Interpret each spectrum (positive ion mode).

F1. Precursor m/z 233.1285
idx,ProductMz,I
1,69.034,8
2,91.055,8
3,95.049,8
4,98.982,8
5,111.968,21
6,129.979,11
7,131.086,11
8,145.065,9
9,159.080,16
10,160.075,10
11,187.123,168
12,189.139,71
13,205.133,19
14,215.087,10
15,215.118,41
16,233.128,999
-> The ion is C13H17N2O2+. Confidence 1.00. tR 1.5 min.
Annotated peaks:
  233.128 = C13H17N2O2+ precursor
  215.118 = C13H15N2O+
  205.133 = C12H17N2O+
  189.139 = C12H17N2+
  187.123 = C12H15N2+
  159.080 = C11H11O+
  145.065 = C10H9O+
  131.086 = C10H11+
  95.049 = C6H7O+
  91.055 = C7H7+
  69.034 = C4H5O+

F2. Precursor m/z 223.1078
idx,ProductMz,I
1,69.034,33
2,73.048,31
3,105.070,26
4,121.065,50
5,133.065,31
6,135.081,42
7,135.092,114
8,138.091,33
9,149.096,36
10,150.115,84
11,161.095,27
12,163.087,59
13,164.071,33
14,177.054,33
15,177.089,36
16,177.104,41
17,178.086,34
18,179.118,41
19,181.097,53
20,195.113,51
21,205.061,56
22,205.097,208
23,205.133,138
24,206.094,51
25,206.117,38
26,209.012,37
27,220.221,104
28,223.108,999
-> The ion is C11H15N2O3+. Confidence 0.98. tR 1.6 min.
Annotated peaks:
  223.108 = C11H15N2O3+ precursor
  205.097 = C11H13N2O2+
  195.113 = C10H15N2O2+
  181.097 = C9H13N2O2+
  179.118 = C10H15N2O+
  178.086 = C10H12NO2+
  177.054 = C10H9O3+
  164.071 = C9H10NO2+
  163.087 = C9H11N2O+
  150.115 = C9H14N2+•
  149.096 = C10H13O+
  135.092 = C8H11N2+
  135.081 = C9H11O+
  133.065 = C9H9O+
  121.065 = C8H9O+
  105.070 = C8H9+
  69.034 = C4H5O+

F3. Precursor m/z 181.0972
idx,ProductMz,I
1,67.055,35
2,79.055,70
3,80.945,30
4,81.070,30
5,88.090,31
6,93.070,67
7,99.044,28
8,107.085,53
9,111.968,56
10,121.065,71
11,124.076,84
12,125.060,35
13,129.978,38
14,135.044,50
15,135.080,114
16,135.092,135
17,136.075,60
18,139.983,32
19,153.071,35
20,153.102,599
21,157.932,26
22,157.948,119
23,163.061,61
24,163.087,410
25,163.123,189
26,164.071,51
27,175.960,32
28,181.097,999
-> The ion is C9H13N2O2+. Confidence 1.00. tR 1.6 min.
Annotated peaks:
  181.097 = C9H13N2O2+ precursor
  164.071 = C9H10NO2+
  163.087 = C9H11N2O+
  153.102 = C8H13N2O+
  136.075 = C8H10NO+
  135.092 = C8H11N2+
  135.044 = C8H7O2+
  125.060 = C7H9O2+
  124.076 = C7H10NO+
  121.065 = C8H9O+
  107.085 = C8H11+
  99.044 = C5H7O2+
  93.070 = C7H9+
  81.070 = C6H9+
  79.055 = C6H7+
  67.055 = C5H7+

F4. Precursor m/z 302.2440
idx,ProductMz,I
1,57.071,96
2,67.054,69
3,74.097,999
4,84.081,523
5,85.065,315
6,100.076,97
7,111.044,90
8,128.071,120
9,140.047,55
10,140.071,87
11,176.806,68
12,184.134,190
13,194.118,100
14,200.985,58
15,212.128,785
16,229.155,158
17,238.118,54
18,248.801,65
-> The ion is C15H32N3O3+. Another ion of the same compound would help confirm this. Confidence 0.91. tR 1.7 min.
Annotated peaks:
  229.155 = C11H21N2O3+
  184.134 = C10H18NO2+
  140.071 = C7H10NO2+
  128.071 = C6H10NO2+
  111.044 = C6H7O2+
  100.076 = C5H10NO+
  85.065 = C5H9O+
  84.081 = C5H10N+
  74.097 = C4H12N+
  67.054 = C5H7+
  57.071 = C4H9+

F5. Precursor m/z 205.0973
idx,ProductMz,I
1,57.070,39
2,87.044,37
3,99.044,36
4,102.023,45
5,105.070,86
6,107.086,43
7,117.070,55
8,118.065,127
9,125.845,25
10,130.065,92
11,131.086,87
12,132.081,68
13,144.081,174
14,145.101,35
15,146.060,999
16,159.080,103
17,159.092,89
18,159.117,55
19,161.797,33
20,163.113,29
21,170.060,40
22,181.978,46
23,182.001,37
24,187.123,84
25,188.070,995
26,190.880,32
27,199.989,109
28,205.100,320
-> [M+H]+ of C11H12N2O2. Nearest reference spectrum Tryptophan, NC(Cc1c[nH]c2ccccc12)C(=O)O; the fit is partial, so an isomer is as likely. The isomer O=C(O)CNCc1c[nH]c2ccccc12 fits about as well. tR 1.8 min.
Annotated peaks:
  205.100 = C11H13N2O2+ precursor
  188.070 = C11H10NO2+
  170.060 = C11H8NO+
  159.092 = C10H11N2+
  146.060 = C9H8NO+
  144.081 = C10H10N+
  132.081 = C9H10N+
  130.065 = C9H8N+
  118.065 = C8H8N+

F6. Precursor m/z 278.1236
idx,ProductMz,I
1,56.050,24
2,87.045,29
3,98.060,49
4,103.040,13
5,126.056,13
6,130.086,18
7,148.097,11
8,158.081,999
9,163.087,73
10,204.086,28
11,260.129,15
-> Likely formula C11H19NO7 ([M+H]+, ion C11H20NO7+). Confidence 0.97. tR 1.8 min.
Annotated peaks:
  158.081 = C7H12NO3+
  98.060 = C5H8NO+

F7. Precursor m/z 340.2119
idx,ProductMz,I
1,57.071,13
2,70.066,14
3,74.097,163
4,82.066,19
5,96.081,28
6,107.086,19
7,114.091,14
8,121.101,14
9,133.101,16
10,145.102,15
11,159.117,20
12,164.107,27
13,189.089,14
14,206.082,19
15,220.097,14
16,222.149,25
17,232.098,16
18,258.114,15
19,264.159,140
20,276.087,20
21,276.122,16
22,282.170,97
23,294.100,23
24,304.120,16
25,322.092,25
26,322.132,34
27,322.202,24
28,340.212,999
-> Tentative composition C18H30NO5+. Confidence 0.76. tR 2.4 min.
Annotated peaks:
  340.212 = C18H30NO5+ precursor
  322.202 = C18H28NO4+
  282.170 = C15H24NO4+
  264.159 = C15H22NO3+
  222.149 = C13H20NO2+
  164.107 = C10H14NO+
  159.117 = C12H15+
  145.102 = C11H13+
  133.101 = C10H13+
  121.101 = C9H13+
  114.091 = C6H12NO+
  107.086 = C8H11+
  96.081 = C6H10N+
  82.066 = C5H8N+
  74.097 = C4H12N+
  70.066 = C4H8N+
  57.071 = C4H9+

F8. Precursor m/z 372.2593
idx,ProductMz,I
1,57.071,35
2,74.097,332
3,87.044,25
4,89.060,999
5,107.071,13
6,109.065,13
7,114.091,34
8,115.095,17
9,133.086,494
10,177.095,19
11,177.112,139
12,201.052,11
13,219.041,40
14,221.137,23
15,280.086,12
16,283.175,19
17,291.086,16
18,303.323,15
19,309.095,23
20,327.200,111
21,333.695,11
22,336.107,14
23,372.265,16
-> The ion is C16H38NO8+. Class: Organooxygen compounds. Confidence 0.99. tR 2.5 min.
Annotated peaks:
  177.112 = C8H17O4+
  133.086 = C6H13O3+
  89.060 = C4H9O2+

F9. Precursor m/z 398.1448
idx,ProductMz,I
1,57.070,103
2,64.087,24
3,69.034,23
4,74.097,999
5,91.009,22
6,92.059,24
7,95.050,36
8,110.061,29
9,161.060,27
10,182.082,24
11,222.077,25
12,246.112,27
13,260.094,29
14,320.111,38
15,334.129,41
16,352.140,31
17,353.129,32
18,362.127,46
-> Tentative composition C18H24NO9+. Another ion of the same compound would help confirm this. Confidence 0.87. tR 2.7 min.
Annotated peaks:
  334.129 = C17H20NO6+
  74.097 = C4H12N+
  57.070 = C4H9+

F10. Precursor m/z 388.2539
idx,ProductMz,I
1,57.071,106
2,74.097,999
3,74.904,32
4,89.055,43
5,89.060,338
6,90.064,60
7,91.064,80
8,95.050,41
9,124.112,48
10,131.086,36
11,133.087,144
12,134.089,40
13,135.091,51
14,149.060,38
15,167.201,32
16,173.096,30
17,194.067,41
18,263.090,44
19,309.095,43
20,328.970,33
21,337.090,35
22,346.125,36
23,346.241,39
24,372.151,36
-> The ion is C16H38NO9+. Confidence 0.91. tR 2.9 min.
Annotated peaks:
  194.067 = C6H12NO6+
  133.087 = C6H13O3+
  95.050 = C6H7O+
  89.060 = C4H9O2+
  57.071 = C4H9+

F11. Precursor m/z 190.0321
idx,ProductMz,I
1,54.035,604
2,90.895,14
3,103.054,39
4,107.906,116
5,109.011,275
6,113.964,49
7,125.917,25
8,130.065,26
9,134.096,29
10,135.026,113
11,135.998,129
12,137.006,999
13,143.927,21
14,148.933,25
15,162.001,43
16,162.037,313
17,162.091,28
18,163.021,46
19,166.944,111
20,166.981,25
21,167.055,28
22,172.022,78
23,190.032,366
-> The ion is C10H8NOS+. Confidence 1.00. tR 3.0 min.
Annotated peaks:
  190.032 = C10H8NOS+ precursor
  172.022 = C10H6NS+
  163.021 = C9H7OS+
  162.037 = C9H8NS+
  137.006 = C7H5OS+
  135.998 = C7H4OS+•
  135.026 = C8H7S+
  109.011 = C6H5S+
  54.035 = C3H4N+
Candidates, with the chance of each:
  2-(2-cyanoethylsulfanyl)benzoic acid, N#CCCSc1ccccc1C(=O)O as [M+H-H2O]+: 0.30
  4-oxo-2,3-dihydrothiochromene-3-carbonitrile, N#CC1CSc2ccccc2C1=O as [M+H]+: 0.04
  not listed: 0.66

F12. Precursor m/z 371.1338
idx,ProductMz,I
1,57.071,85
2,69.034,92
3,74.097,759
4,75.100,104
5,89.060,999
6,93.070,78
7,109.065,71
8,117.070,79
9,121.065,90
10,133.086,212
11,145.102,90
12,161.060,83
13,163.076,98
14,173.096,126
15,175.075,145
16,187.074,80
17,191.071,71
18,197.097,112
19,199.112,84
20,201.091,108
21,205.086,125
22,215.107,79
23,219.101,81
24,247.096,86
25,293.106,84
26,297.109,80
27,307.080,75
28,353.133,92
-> Likely formula C17H22O9 ([M+H]+, ion C17H23O9+). Confidence 0.92. tR 3.1 min.
Annotated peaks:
  219.101 = C13H15O3+
  215.107 = C14H15O2+
  205.086 = C12H13O3+
  201.091 = C13H13O2+
  199.112 = C14H15O+
  197.097 = C14H13O+
  191.071 = C11H11O3+
  175.075 = C11H11O2+
  173.096 = C12H13O+
  163.076 = C10H11O2+
  161.060 = C10H9O2+
  145.102 = C11H13+
  133.086 = C6H13O3+
  121.065 = C8H9O+
  117.070 = C9H9+
  109.065 = C7H9O+
  93.070 = C7H9+
  89.060 = C4H9O2+
  69.034 = C4H5O+
  57.071 = C4H9+

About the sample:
Source given for the study: environmental samples
Mass spectrometer: Q Exactive
Preparation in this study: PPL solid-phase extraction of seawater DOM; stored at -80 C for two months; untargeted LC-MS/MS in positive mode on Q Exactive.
Method: LC-MS/MS positive mode, Q Exactive
Setting: shipboard incubation experiment
Material: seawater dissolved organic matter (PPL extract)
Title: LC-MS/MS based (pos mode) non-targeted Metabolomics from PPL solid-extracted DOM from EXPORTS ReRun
